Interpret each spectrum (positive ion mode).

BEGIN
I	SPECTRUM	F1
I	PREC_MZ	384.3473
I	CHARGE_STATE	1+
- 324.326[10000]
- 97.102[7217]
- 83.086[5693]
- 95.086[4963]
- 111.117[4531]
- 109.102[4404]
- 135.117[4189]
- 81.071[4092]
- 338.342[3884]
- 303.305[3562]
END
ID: The ion is C23H46NO3+. Observed at 5.0 min.
Assigned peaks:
- 81.071 C6H9+
- 83.086 C6H11+
- 95.086 C7H11+
- 97.102 C7H13+
- 109.102 C8H13+
- 111.117 C8H15+
- 135.117 C10H15+
- 303.305 C22H39+ (loss of CH7NO3)
- 324.326 C21H42NO+ (loss of C2H4O2)
- 338.342 C22H44NO+ (loss of CH2O2)

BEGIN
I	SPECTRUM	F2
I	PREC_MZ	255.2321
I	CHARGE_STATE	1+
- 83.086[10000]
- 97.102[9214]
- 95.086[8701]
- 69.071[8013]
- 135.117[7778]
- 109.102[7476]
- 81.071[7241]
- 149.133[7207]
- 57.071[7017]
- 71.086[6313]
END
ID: The ion is C16H31O2+. Class: Fatty Acyls. Observed at 4.7 min.
Assigned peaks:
- 57.071 C4H9+ (loss of C12H22O2)
- 69.071 C5H9+ (loss of C11H22O2)
- 71.086 C5H11+ (loss of C11H20O2)
- 81.071 C6H9+ (loss of C10H22O2)
- 83.086 C6H11+ (loss of C10H20O2)
- 95.086 C7H11+ (loss of C9H20O2)
- 97.102 C7H13+ (loss of C9H18O2)
- 109.102 C8H13+ (loss of C8H18O2)
- 135.117 C10H15+ (loss of C6H16O2)

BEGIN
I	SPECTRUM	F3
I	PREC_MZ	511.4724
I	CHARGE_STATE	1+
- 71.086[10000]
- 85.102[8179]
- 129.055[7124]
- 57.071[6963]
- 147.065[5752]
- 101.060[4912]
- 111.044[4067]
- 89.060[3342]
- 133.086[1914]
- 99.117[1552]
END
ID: The ion is C32H63O4+. Class: Fatty Acyls. Observed at 5.3 min.
Assigned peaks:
- 57.071 C4H9+
- 71.086 C5H11+
- 85.102 C6H13+
- 99.117 C7H15+
- 101.060 C5H9O2+
- 111.044 C6H7O2+
- 129.055 C6H9O3+
- 147.065 C6H11O4+

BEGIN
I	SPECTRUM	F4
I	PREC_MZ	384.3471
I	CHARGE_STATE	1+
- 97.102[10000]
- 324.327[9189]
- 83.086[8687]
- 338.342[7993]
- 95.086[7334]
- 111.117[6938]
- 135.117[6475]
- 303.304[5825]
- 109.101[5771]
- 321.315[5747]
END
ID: C23H46NO3+; most likely C23H45NO3 as [M+H]+. No structure assigned. Observed at 5.8 min.
Assigned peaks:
- 83.086 C6H11+
- 95.086 C7H11+
- 97.102 C7H13+
- 109.101 C8H13+
- 111.117 C8H15+
- 135.117 C10H15+
- 321.315 C22H41O+ (loss of CH5NO2)
- 324.327 C21H42NO+ (loss of C2H4O2)
- 338.342 C22H44NO+ (loss of CH2O2)
Ranked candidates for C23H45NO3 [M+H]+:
- 23-amino-23-oxotricosanoic acid, NC(=O)CCCCCCCCCCCCCCCCCCCCCC(=O)O (0.14)
- something else (0.86)

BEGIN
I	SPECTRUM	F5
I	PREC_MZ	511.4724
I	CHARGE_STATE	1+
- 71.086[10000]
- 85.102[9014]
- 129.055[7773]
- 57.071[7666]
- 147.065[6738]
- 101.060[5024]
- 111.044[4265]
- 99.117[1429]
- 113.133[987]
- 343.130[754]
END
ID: The ion is C32H63O4+. Class: Fatty Acyls. Observed at 4.5 min.
Assigned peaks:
- 57.071 C4H9+
- 71.086 C5H11+
- 85.102 C6H13+
- 99.117 C7H15+
- 101.060 C5H9O2+
- 111.044 C6H7O2+
- 113.133 C8H17+
- 129.055 C6H9O3+
- 147.065 C6H11O4+

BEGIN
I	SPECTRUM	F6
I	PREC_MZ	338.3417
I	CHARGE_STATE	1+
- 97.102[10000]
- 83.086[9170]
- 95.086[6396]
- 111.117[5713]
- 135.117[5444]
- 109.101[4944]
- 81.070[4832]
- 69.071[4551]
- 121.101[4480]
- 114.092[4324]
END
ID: FA 22:1 amide, C22H43NO, [M+H]+ (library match). Compound class: fatty acid amide. Observed at 5.6 min.
Assigned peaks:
- 69.071 C5H9+
- 81.070 C6H9+
- 83.086 C6H11+
- 95.086 C7H11+
- 97.102 C7H13+
- 109.101 C8H13+
- 111.117 C8H15+
- 114.092 C6H12NO+
- 121.101 C9H13+
- 135.117 C10H15+

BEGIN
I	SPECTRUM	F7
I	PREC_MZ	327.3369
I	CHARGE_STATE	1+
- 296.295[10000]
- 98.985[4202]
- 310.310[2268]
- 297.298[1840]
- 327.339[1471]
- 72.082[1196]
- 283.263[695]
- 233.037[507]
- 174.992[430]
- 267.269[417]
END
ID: C20H43N2O+; most likely C20H42N2O as [M+H]+. No structure assigned. Observed at 4.4 min.
Assigned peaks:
- 72.082 C4H10N+
- 267.269 C18H35O+ (loss of C2H8N2)
- 296.295 C19H38NO+ (loss of CH5N)
- 310.310 C20H40NO+ (loss of NH3)
- 327.339 precursor
Ranked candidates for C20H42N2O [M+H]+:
- N-[3-(methylamino)propyl]hexadecanamide, CCCCCCCCCCCCCCCC(=O)NCCCNC (0.24)
- CCCCCCCCCCCCCCCC(=O)N(C)CCCN (in silico) (0.03)
- something else (0.73)

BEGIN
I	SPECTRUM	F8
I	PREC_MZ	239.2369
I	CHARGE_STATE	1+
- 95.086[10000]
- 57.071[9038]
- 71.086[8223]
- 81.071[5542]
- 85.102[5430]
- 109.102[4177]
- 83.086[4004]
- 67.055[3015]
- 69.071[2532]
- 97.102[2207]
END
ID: The ion is C16H31O+. Observed at 5.9 min.
Assigned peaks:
- 57.071 C4H9+ (loss of C12H22O)
- 67.055 C5H7+ (loss of C11H24O)
- 69.071 C5H9+ (loss of C11H22O)
- 71.086 C5H11+ (loss of C11H20O)
- 81.071 C6H9+ (loss of C10H22O)
- 83.086 C6H11+ (loss of C10H20O)
- 85.102 C6H13+ (loss of C10H18O)
- 95.086 C7H11+ (loss of C9H20O)
- 97.102 C7H13+ (loss of C9H18O)
- 109.102 C8H13+ (loss of C8H18O)

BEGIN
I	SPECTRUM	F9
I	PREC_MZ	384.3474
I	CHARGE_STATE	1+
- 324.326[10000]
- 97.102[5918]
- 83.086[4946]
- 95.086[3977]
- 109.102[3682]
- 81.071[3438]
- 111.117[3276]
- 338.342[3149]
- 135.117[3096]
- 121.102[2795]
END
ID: The ion is C23H46NO3+. Observed at 4.9 min.
Assigned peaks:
- 81.071 C6H9+
- 83.086 C6H11+
- 95.086 C7H11+
- 97.102 C7H13+
- 109.102 C8H13+
- 111.117 C8H15+
- 121.102 C9H13+
- 135.117 C10H15+
- 324.326 C21H42NO+ (loss of C2H4O2)
- 338.342 C22H44NO+ (loss of CH2O2)

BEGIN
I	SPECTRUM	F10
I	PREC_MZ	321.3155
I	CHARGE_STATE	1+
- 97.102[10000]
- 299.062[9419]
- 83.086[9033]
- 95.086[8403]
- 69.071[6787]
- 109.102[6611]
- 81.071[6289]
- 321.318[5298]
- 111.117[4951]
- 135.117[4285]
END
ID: The ion is C22H41O+. Observed at 6.0 min.
Assigned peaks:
- 69.071 C5H9+
- 81.071 C6H9+
- 83.086 C6H11+
- 95.086 C7H11+
- 97.102 C7H13+
- 109.102 C8H13+
- 111.117 C8H15+
- 135.117 C10H15+ (loss of C12H26O)
- 321.318 precursor

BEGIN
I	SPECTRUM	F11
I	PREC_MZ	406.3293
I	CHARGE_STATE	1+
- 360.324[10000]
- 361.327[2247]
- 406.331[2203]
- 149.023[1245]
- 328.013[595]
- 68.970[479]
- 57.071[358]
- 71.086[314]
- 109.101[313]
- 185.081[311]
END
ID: The ion is C23H45NNaO3+. This ion alone may not settle the call. Observed at 5.0 min.
Assigned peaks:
- 360.324 C22H43NNaO+ (loss of CH2O2)
- 406.331 precursor

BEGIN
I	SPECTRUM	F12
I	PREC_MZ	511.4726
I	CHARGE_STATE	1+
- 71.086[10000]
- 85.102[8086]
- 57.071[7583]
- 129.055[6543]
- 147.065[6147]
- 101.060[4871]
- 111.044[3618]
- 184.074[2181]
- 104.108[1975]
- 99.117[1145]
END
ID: The ion is C32H63O4+. Class: Fatty Acyls. Observed at 4.9 min.
Assigned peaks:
- 57.071 C4H9+
- 71.086 C5H11+
- 85.102 C6H13+
- 99.117 C7H15+
- 101.060 C5H9O2+
- 111.044 C6H7O2+
- 129.055 C6H9O3+
- 147.065 C6H11O4+

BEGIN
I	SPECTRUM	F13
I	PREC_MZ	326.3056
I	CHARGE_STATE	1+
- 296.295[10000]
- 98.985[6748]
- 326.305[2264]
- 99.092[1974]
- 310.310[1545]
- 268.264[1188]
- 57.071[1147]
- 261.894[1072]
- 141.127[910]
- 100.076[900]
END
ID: The ion is C20H40NO2+. Observed at 5.1 min.
Assigned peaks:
- 57.071 C4H9+
- 100.076 C5H10NO+
- 141.127 C9H17O+ (loss of C11H23NO)
- 268.264 C17H34NO+ (loss of C3H6O)
- 296.295 C19H38NO+ (loss of CH2O)
- 326.305 precursor

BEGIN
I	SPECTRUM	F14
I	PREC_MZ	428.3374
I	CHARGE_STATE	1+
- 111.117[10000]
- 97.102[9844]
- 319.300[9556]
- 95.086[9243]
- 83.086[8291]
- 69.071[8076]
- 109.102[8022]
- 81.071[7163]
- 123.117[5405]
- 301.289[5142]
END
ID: The ion is C24H46NO5+. Observed at 5.1 min.
Assigned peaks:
- 69.071 C5H9+
- 81.071 C6H9+
- 83.086 C6H11+
- 95.086 C7H11+
- 97.102 C7H13+
- 109.102 C8H13+
- 111.117 C8H15+
- 123.117 C9H15+
- 301.289 C22H37+ (loss of C2H9NO5)
- 319.300 C22H39O+ (loss of C2H7NO4)

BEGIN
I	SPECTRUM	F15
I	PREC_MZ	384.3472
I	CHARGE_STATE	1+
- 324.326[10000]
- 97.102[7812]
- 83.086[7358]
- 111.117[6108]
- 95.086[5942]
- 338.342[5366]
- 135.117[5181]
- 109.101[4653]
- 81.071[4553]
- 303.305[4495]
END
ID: C23H46NO3+; most likely C23H45NO3 as [M+H]+. No structure assigned. Observed at 5.4 min.
Assigned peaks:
- 81.071 C6H9+
- 83.086 C6H11+
- 95.086 C7H11+
- 97.102 C7H13+
- 109.101 C8H13+
- 111.117 C8H15+
- 135.117 C10H15+
- 303.305 C22H39+ (loss of CH7NO3)
- 324.326 C21H42NO+ (loss of C2H4O2)
- 338.342 C22H44NO+ (loss of CH2O2)

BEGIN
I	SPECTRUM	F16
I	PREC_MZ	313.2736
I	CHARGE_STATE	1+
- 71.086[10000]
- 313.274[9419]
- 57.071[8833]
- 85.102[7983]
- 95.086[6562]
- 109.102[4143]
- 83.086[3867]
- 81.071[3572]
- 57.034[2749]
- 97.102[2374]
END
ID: The ion is C19H37O3+. Class: Glycerolipids. Observed at 5.9 min.
Assigned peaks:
- 57.034 C3H5O+
- 57.071 C4H9+
- 71.086 C5H11+
- 81.071 C6H9+
- 83.086 C6H11+
- 85.102 C6H13+
- 95.086 C7H11+
- 97.102 C7H13+
- 109.102 C8H13+
- 313.274 precursor

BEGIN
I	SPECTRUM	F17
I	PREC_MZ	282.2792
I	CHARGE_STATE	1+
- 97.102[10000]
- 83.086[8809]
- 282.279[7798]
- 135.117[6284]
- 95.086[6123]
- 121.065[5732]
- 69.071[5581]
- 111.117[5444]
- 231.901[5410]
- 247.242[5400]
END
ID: The ion is C18H36NO+. Class: Fatty Acyls. Observed at 5.6 min.
Assigned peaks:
- 69.071 C5H9+
- 83.086 C6H11+ (loss of C12H25NO)
- 95.086 C7H11+ (loss of C11H25NO)
- 97.102 C7H13+ (loss of C11H23NO)
- 111.117 C8H15+ (loss of C10H21NO)
- 135.117 C10H15+ (loss of C8H21NO)
- 247.242 C18H31+ (loss of H2O + NH3)
- 282.279 precursor

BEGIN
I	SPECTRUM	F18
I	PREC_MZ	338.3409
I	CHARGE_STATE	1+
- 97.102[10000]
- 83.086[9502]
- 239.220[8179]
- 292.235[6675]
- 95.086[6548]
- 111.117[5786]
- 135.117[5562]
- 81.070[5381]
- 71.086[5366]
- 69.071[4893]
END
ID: [M+H]+ of FA 22:1 amide, C22H43NO; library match, given at the level the spectrum supports. The chain is known only by its carbons and double bonds. (fatty acid amide). Observed at 5.7 min.
Assigned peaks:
- 69.071 C5H9+
- 71.086 C5H11+
- 81.070 C6H9+
- 83.086 C6H11+
- 95.086 C7H11+
- 97.102 C7H13+
- 111.117 C8H15+
- 135.117 C10H15+

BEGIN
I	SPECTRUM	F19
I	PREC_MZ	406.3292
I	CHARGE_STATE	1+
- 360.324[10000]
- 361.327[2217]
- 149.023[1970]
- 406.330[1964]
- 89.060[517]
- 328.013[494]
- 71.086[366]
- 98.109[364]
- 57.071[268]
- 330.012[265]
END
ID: The ion is C23H45NNaO3+. This ion alone may not settle the call. Observed at 5.2 min.
Assigned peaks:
- 360.324 C22H43NNaO+ (loss of CH2O2)
- 406.330 precursor

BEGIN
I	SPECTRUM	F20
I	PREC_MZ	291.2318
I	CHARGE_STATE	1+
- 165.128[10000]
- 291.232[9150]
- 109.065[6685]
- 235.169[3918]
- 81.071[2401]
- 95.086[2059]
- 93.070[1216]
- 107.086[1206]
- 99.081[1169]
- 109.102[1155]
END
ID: The ion is C19H31O2+. Observed at 5.2 min.
Assigned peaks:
- 81.071 C6H9+
- 93.070 C7H9+ (loss of C12H22O2)
- 95.086 C7H11+ (loss of C12H20O2)
- 99.081 C6H11O+ (loss of C13H20O)
- 107.086 C8H11+ (loss of C11H20O2)
- 109.065 C7H9O+ (loss of C12H22O)
- 109.102 C8H13+ (loss of C11H18O2)
- 165.128 C11H17O+ (loss of C8H14O)
- 235.169 C15H23O2+ (loss of C4H8)
- 291.232 precursor

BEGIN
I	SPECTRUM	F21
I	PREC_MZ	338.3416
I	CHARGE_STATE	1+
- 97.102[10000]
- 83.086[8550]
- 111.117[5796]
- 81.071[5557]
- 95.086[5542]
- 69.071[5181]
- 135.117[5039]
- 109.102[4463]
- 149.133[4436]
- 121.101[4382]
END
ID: C22H43NO, seen as [M+H]+: FA 22:1 amide. (fatty acid amide). Observed at 6.1 min.
Assigned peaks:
- 69.071 C5H9+
- 81.071 C6H9+
- 83.086 C6H11+
- 95.086 C7H11+
- 97.102 C7H13+
- 109.102 C8H13+
- 111.117 C8H15+
- 121.101 C9H13+
- 135.117 C10H15+
- 149.133 C11H17+ (loss of C11H27NO)

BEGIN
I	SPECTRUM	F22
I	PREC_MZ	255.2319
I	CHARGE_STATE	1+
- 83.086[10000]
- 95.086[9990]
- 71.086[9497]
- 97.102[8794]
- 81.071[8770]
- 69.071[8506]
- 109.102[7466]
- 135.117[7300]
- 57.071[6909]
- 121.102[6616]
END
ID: The ion is C16H31O2+. Possibly formed in the source. Observed at 4.5 min.
Assigned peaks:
- 57.071 C4H9+ (loss of C12H22O2)
- 69.071 C5H9+ (loss of C11H22O2)
- 71.086 C5H11+ (loss of C11H20O2)
- 81.071 C6H9+ (loss of C10H22O2)
- 83.086 C6H11+ (loss of C10H20O2)
- 95.086 C7H11+ (loss of C9H20O2)
- 97.102 C7H13+ (loss of C9H18O2)
- 109.102 C8H13+ (loss of C8H18O2)
- 121.102 C9H13+ (loss of C7H18O2)
- 135.117 C10H15+ (loss of C6H16O2)

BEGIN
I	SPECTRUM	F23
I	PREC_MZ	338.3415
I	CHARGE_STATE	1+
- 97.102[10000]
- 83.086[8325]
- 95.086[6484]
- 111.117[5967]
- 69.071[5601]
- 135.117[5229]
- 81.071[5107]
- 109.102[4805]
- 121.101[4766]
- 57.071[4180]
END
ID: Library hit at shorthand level: FA 22:1 amide | C22H43NO | [M+H]+. Observed at 4.5 min.
Assigned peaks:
- 57.071 C4H9+
- 69.071 C5H9+
- 81.071 C6H9+
- 83.086 C6H11+
- 95.086 C7H11+
- 97.102 C7H13+
- 109.102 C8H13+
- 111.117 C8H15+
- 121.101 C9H13+
- 135.117 C10H15+

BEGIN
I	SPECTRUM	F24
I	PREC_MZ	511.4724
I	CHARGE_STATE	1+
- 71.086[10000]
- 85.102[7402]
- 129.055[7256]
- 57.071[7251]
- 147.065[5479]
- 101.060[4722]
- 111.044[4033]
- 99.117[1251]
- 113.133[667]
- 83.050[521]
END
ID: The ion is C32H63O4+. Observed at 4.1 min.
Assigned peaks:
- 57.071 C4H9+
- 71.086 C5H11+
- 83.050 C5H7O+
- 85.102 C6H13+
- 99.117 C7H15+
- 101.060 C5H9O2+
- 111.044 C6H7O2+
- 113.133 C8H17+
- 129.055 C6H9O3+
- 147.065 C6H11O4+

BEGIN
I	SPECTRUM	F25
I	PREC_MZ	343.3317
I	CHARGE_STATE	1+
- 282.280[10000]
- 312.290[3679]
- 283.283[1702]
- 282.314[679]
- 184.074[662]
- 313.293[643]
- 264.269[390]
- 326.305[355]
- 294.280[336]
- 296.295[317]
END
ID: The ion is C20H43N2O2+. Observed at 4.1 min.
Assigned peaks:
- 282.280 C18H36NO+ (loss of C2H7NO)
- 312.290 C19H38NO2+ (loss of CH5N)

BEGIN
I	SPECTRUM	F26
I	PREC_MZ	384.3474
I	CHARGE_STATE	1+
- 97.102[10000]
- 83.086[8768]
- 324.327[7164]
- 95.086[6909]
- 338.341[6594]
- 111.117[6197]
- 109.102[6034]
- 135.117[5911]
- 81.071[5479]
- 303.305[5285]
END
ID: C23H46NO3+; most likely C23H45NO3 as [M+H]+. No structure assigned. Observed at 6.0 min.
Assigned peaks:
- 81.071 C6H9+
- 83.086 C6H11+
- 95.086 C7H11+
- 97.102 C7H13+
- 109.102 C8H13+
- 111.117 C8H15+
- 135.117 C10H15+
- 303.305 C22H39+ (loss of CH7NO3)
- 324.327 C21H42NO+ (loss of C2H4O2)
- 338.341 C22H44NO+ (loss of CH2O2)

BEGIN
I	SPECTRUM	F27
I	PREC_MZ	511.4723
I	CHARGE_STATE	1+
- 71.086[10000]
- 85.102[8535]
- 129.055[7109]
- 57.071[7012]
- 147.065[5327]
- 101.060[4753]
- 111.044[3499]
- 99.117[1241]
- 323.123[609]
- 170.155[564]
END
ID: The ion is C32H63O4+. Class: Fatty Acyls. Observed at 4.3 min.
Assigned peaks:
- 57.071 C4H9+
- 71.086 C5H11+
- 85.102 C6H13+
- 99.117 C7H15+
- 101.060 C5H9O2+
- 111.044 C6H7O2+
- 129.055 C6H9O3+
- 147.065 C6H11O4+

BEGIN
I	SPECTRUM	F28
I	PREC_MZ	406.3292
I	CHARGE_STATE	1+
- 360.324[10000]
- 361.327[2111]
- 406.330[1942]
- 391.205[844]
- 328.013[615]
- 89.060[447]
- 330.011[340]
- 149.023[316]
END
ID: The ion is C23H45NNaO3+. This ion alone may not settle the call. Observed at 5.4 min.
Assigned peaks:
- 360.324 C22H43NNaO+ (loss of CH2O2)
- 406.330 precursor

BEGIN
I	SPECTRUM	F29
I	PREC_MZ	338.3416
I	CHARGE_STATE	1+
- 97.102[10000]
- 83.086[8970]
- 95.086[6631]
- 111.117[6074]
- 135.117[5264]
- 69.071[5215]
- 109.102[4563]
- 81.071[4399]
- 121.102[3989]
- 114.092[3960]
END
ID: The ion is C22H44NO+. Class: Fatty Acyls. Observed at 5.9 min.
Assigned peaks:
- 69.071 C5H9+
- 81.071 C6H9+
- 83.086 C6H11+
- 95.086 C7H11+
- 97.102 C7H13+
- 109.102 C8H13+
- 111.117 C8H15+
- 114.092 C6H12NO+
- 121.102 C9H13+
- 135.117 C10H15+

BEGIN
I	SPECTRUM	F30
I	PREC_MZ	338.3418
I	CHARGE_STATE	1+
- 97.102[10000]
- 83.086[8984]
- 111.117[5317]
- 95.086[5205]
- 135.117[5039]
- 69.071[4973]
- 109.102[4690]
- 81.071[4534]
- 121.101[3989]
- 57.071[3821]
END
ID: The ion is C22H44NO+. Class: Fatty Acyls. Observed at 4.8 min.
Assigned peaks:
- 57.071 C4H9+
- 69.071 C5H9+
- 81.071 C6H9+
- 83.086 C6H11+
- 95.086 C7H11+
- 97.102 C7H13+
- 109.102 C8H13+
- 111.117 C8H15+
- 121.101 C9H13+
- 135.117 C10H15+

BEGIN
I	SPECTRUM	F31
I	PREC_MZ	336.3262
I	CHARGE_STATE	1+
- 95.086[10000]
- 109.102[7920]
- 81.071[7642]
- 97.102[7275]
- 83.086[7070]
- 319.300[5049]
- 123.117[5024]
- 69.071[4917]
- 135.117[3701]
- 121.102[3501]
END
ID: C22H42NO+; most likely C22H41NO as [M+H]+. No structure assigned. Observed at 6.0 min.
Assigned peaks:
- 69.071 C5H9+
- 81.071 C6H9+
- 83.086 C6H11+
- 95.086 C7H11+
- 97.102 C7H13+
- 109.102 C8H13+
- 121.102 C9H13+
- 123.117 C9H15+
- 135.117 C10H15+
- 319.300 C22H39O+ (loss of NH3)

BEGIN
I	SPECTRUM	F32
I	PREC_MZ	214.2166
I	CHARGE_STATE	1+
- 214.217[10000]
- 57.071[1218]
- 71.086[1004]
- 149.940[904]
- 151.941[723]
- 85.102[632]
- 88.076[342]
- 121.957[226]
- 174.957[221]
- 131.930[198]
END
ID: C13H28NO+; most likely C13H27NO as [M+H]+. No structure assigned. Observed at 4.8 min.
Assigned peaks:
- 57.071 C4H9+ (loss of C9H19NO)
- 71.086 C5H11+ (loss of C8H17NO)
- 85.102 C6H13+ (loss of C7H15NO)
- 88.076 C4H10NO+ (loss of C9H18)
- 214.217 precursor

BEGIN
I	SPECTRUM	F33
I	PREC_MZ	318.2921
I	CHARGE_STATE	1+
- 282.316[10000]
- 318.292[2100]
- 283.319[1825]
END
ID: C19H41ClN+; most likely C19H40ClN as [M+H]+. No structure assigned. Observed at 4.2 min.
Assigned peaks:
- 282.316 C19H40N+ (loss of HCl)
- 318.292 precursor

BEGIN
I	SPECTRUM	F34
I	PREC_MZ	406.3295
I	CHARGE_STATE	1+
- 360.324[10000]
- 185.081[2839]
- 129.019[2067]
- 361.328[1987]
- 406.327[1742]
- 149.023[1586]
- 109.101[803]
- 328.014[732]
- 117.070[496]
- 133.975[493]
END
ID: The ion is C23H45NNaO3+. This ion alone may not settle the call. Observed at 4.7 min.
Assigned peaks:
- 109.101 C8H13+
- 117.070 C9H9+
- 360.324 C22H43NNaO+ (loss of CH2O2)
- 406.327 precursor

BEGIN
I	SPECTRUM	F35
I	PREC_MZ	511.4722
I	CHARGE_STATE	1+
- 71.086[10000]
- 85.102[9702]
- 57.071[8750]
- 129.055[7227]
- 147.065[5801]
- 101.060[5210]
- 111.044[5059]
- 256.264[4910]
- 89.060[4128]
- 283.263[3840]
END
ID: The ion is C32H63O4+. Class: Fatty Acyls. Observed at 5.8 min.
Assigned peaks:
- 57.071 C4H9+
- 71.086 C5H11+
- 85.102 C6H13+
- 101.060 C5H9O2+
- 111.044 C6H7O2+
- 129.055 C6H9O3+
- 147.065 C6H11O4+
- 283.263 C18H35O2+

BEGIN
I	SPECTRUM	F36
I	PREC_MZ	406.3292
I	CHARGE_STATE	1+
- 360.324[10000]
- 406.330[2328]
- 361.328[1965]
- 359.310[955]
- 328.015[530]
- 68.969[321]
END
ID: The ion is C23H45NNaO3+. This ion alone may not settle the call. Observed at 5.6 min.
Assigned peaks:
- 360.324 C22H43NNaO+ (loss of CH2O2)
- 406.330 precursor

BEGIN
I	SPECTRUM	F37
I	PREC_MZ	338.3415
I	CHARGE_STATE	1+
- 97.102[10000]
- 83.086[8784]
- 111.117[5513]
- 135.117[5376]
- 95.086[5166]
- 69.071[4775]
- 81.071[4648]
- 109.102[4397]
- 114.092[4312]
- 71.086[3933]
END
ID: Lipid FA 22:1 amide (C22H43NO, [M+H]+), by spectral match. Belongs to fatty acid amide. Observed at 5.4 min.
Assigned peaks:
- 69.071 C5H9+
- 71.086 C5H11+
- 81.071 C6H9+
- 83.086 C6H11+
- 95.086 C7H11+
- 97.102 C7H13+
- 109.102 C8H13+
- 111.117 C8H15+
- 114.092 C6H12NO+
- 135.117 C10H15+

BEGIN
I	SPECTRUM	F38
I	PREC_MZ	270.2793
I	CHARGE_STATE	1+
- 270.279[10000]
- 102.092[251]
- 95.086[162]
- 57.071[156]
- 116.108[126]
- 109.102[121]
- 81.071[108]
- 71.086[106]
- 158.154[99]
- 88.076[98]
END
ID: C17H36NO+; most likely C17H35NO as [M+H]+. No structure assigned. Class: Fatty Acyls. Observed at 5.9 min.
Assigned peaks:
- 57.071 C4H9+
- 71.086 C5H11+ (loss of C12H25NO)
- 81.071 C6H9+ (loss of C11H27NO)
- 88.076 C4H10NO+ (loss of C13H26)
- 95.086 C7H11+ (loss of C10H25NO)
- 102.092 C5H12NO+ (loss of C12H24)
- 109.102 C8H13+ (loss of C9H23NO)
- 116.108 C6H14NO+ (loss of C11H22)
- 158.154 C9H20NO+ (loss of C8H16)
- 270.279 precursor
Ranked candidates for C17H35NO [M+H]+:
- Heptadecanamide, CCCCCCCCCCCCCCCCC(N)=O (0.26)
- something else (0.74)

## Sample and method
Organism: Mus musculus
Mass spectrometer: Q Exactive Plus
Study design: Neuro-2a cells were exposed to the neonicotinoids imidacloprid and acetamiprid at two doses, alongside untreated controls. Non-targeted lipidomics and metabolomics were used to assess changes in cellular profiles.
Material: cells
Strain: Neuro-2a
Treatment: acetamiprid
Data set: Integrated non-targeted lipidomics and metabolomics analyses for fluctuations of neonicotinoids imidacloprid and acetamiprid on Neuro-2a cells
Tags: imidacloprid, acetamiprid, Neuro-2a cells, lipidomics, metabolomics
